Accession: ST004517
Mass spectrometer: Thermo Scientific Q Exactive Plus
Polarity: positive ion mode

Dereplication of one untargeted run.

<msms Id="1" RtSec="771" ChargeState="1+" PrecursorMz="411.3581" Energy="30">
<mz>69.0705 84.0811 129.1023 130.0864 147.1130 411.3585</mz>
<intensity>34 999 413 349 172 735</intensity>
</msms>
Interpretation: Ion C24H47N2O3+, likely [M+H]+ of C24H46N2O3; structure open. Estimated probability 1.00.
Peaks: 84.0811 C5H10N+ | 129.1023 C6H13N2O+ | 130.0864 C6H12NO2+ | 147.1130 C6H15N2O2+ | 411.3585 C24H47N2O3+ precursor

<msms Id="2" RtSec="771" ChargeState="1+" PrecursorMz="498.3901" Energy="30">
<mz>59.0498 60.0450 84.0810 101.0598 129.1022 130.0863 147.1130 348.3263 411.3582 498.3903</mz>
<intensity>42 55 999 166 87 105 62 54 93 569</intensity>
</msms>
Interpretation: Ion C27H52N3O5+, likely [M+H]+ of C27H51N3O5; structure open. Estimated probability 0.71.
Peaks: 59.0498 C3H7O+ | 60.0450 C2H6NO+ | 84.0810 C5H10N+ | 101.0598 C5H9O2+ | 129.1022 C6H13N2O+ | 130.0863 C6H12NO2+ | 147.1130 C6H15N2O2+ | 348.3263 C23H42NO+ | 411.3582 C24H47N2O3+ loss of C3H5NO2 | 498.3903 C27H52N3O5+ precursor

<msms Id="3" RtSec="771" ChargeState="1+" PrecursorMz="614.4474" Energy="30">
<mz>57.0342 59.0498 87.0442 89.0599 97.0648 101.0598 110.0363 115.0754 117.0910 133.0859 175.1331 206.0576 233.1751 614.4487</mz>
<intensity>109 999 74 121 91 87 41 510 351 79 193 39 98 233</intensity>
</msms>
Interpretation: Ion C30H64NO11+, likely [M+NH4]+ of C30H60O11; structure open. Estimated probability 0.92.
Peaks: 57.0342 C3H5O+ | 59.0498 C3H7O+ | 87.0442 C4H7O2+ | 89.0599 C4H9O2+ | 97.0648 C6H9O+ | 101.0598 C5H9O2+ | 115.0754 C6H11O2+ | 117.0910 C6H13O2+ | 175.1331 C9H19O3+ | 233.1751 C12H25O4+ | 614.4487 C30H64NO11+ precursor
Chance of each structure for C30H60O11 [M+NH4]+: CC(O)COC(C)COC(C)COC(C)COC(C)COC(C)COC(C)COC(C)COC(C)COCC1CO1 (in silico), p=16% | CC(CO)OCC(C)OCC(C)OCC(C)OCC(C)OCC(C)OCC(C)OCC(C)OCC(C)OCC1CO1 (in silico), p=6% | none of these, p=78%

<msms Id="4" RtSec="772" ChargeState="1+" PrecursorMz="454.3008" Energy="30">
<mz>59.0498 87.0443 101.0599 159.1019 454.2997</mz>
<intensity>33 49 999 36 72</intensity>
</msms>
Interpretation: Best formula C21H40O9 as [M+NH4]+; not identified further.
Peaks: 87.0443 C4H7O2+ | 101.0599 C5H9O2+ | 454.2997 C21H44NO9+ precursor

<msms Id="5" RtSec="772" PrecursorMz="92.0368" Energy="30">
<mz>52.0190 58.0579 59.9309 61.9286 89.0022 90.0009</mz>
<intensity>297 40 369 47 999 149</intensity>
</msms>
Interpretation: No confident match or formula.
